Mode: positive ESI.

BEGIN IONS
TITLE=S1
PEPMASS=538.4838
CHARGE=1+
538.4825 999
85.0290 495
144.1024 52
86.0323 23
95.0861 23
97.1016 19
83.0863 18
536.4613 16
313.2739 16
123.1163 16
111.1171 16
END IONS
The ion is C33H64NO4+. Likely class: Fatty Acyls. RT = 1057 s.
Annotated peaks: 85.0290 C4H5O2+ | 95.0861 C7H11+ | 144.1024 C7H14NO2+ | 538.4825 precursor

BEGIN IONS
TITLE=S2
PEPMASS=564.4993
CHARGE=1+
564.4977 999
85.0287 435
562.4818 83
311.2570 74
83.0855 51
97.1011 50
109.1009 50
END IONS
Precursor ion composition C35H66NO4+; no structure assigned. RT = 1063 s.
Annotated peaks: 83.0855 C6H11+ | 85.0287 C4H5O2+ | 97.1011 C7H13+ | 109.1009 C8H13+ | 311.2570 C19H35O3+ | 564.4977 precursor

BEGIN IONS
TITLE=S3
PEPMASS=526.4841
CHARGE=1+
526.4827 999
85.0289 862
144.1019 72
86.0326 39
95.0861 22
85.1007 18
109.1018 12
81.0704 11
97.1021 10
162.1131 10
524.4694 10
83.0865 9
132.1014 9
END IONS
Lipid: CAR 25:0 (C32H63NO4, [M+H]+). RT = 1067 s.
Annotated peaks: 85.0289 C4H5O2+ | 144.1019 C7H14NO2+ | 526.4827 precursor

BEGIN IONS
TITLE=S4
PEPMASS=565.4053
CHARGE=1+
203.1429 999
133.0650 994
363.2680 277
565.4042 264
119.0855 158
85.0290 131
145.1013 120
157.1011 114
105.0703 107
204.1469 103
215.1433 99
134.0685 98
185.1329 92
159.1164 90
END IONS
Level 3: C40H52O2 | [M+H]+ | Canthaxanthin (Euglenanone) or isomer | CC(C=CC=C(C)C=CC1=C(C)C(=O)CCC1(C)C)=CC=CC=C(C)C=CC=C(C)C=CC1=C(C)C(=O)CCC1(C)C. Belongs to Prenol lipids. RT = 1069 s.
Annotated peaks: 105.0703 C8H9+ | 119.0855 C9H11+ | 133.0650 C9H9O+ | 145.1013 C11H13+ | 157.1011 C12H13+ | 159.1164 C12H15+ | 185.1329 C14H17+ | 203.1429 C14H19O+ | 215.1433 C15H19O+ | 565.4042 precursor

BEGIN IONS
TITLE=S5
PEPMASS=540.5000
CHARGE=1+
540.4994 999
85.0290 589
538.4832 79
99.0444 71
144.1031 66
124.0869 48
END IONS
The ion is C33H66NO4+. Likely class: Fatty Acyls. RT = 1081 s.
Annotated peaks: 85.0290 C4H5O2+ | 99.0444 C5H7O2+ | 540.4994 precursor

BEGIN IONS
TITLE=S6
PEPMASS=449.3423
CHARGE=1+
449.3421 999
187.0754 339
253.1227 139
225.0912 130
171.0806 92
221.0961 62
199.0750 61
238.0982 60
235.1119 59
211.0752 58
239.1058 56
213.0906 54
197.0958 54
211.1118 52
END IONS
Ion formula probably C31H45O2+. Likely class: Prenol lipids. RT = 1091 s.
Annotated peaks: 171.0806 C12H11O+ | 187.0754 C12H11O2+ | 197.0958 C14H13O+ | 199.0750 C13H11O2+ | 211.0752 C14H11O2+ | 211.1118 C15H15O+ | 213.0906 C14H13O2+ | 221.0961 C16H13O+ | 225.0912 C15H13O2+ | 235.1119 C17H15O+ | 238.0982 C16H14O2+• | 239.1058 C16H15O2+ | 253.1227 C17H17O2+ (loss of C14H28) | 449.3421 precursor

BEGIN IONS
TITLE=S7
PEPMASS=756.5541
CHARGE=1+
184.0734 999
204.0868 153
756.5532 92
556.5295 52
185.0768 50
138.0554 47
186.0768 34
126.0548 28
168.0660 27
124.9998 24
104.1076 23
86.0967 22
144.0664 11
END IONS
[M+H]+ of PC 34:3, C42H78NO8P (rule-based lipid annotation). Only the total of carbons and double bonds is known. RT = 1095 s.
Annotated peaks: 138.0554 C7H8NO2+ | 184.0734 C5H15NO4P+ | 204.0868 C8H14NO5+ | 556.5295 C34H70NO4+

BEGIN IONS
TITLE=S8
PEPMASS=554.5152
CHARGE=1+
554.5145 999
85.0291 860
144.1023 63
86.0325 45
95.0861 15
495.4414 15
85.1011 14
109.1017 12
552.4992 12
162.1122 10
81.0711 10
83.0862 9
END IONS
The ion is C34H68NO4+. Likely class: Fatty Acyls. RT = 1100 s.
Annotated peaks: 85.0291 C4H5O2+ | 144.1023 C7H14NO2+ | 554.5145 precursor

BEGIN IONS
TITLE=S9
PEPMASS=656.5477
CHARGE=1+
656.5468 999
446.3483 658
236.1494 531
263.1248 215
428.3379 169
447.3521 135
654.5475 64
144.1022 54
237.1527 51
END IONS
DGTS or DGTA betaine lipid; DGTS 28:0; C38H73NO7; [M+H]+. RT = 1104 s.
Annotated peaks: 144.1022 C7H14NO2+ | 236.1494 C10H22NO5+ | 428.3379 C24H46NO5+ | 446.3483 C24H48NO6+ | 656.5468 precursor

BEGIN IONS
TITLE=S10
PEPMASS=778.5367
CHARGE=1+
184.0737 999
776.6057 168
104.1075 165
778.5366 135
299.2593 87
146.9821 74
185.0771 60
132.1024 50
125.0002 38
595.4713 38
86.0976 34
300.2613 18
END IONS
Ion C44H77NO8P+, likely [M+H]+ of C44H76NO8P; structure open. Likely class: Glycerophospholipids. RT = 1104 s.
Annotated peaks: 104.1075 C5H14NO+ | 132.1024 C6H14NO2+ | 184.0737 C5H15NO4P+ | 299.2593 C18H35O3+ | 778.5366 precursor

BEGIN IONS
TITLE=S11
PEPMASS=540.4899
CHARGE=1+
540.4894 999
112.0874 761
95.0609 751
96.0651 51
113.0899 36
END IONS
The ion is C35H62N3O+. Likely class: Fatty Acyls. RT = 1292 s.
Annotated peaks: 95.0609 C5H7N2+ | 112.0874 C5H10N3+ | 540.4894 precursor

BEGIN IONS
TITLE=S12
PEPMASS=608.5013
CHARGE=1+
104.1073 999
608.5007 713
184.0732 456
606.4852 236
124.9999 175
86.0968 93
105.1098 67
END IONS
Lipid LPC O-25:0 (C33H70NO6P, [M+H]+); chains and positions are not fixed. RT = 1311 s.
Annotated peaks: 86.0968 C5H12N+ | 104.1073 C5H14NO+ | 124.9999 C2H6O4P+ | 184.0732 C5H15NO4P+ | 608.5007 precursor

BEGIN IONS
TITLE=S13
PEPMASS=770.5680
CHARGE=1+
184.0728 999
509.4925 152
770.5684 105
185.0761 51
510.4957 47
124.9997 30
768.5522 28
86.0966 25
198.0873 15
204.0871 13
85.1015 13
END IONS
The ion is C43H81NO8P+. Likely class: Glycerophospholipids. RT = 1465 s.
Annotated peaks: 184.0728 C5H15NO4P+ | 509.4925 C33H65O3+ | 770.5684 precursor

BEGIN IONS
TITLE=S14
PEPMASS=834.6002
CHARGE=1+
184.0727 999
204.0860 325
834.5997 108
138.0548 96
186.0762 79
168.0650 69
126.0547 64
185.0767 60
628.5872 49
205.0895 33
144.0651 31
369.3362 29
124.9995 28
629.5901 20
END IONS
[M+H]+ of PC 40:6, C48H84NO8P (rule-based lipid annotation). RT = 1484 s.
Annotated peaks: 126.0547 C6H8NO2+ | 138.0548 C7H8NO2+ | 168.0650 C8H10NO3+ | 184.0727 C5H15NO4P+ | 204.0860 C8H14NO5+ | 628.5872 C38H78NO5+ | 834.5997 precursor

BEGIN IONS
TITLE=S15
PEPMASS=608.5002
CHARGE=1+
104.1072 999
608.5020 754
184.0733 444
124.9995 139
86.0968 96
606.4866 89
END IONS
Lipid LPC O-25:0 (C33H70NO6P, [M+H]+); chains and positions are not fixed. RT = 1493 s.
Annotated peaks: 86.0968 C5H12N+ | 104.1072 C5H14NO+ | 124.9995 C2H6O4P+ | 184.0733 C5H15NO4P+ | 608.5020 precursor

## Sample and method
Sample origin: Verongula (sponge)
Study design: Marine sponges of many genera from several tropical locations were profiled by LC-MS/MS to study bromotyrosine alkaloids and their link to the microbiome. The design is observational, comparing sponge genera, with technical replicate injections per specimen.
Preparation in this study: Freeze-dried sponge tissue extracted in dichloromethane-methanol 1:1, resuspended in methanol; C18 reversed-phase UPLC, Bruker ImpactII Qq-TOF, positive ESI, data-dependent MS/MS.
Sample: setting: Florida Keys; material: frozen sponge tissue; extract: dichloromethane-methanol (1:1); method: C18 reversed phase, positive ESI, Bruker ImpactII Qq-TOF
Data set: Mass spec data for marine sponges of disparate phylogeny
Keywords: Marine sponge, Natural products
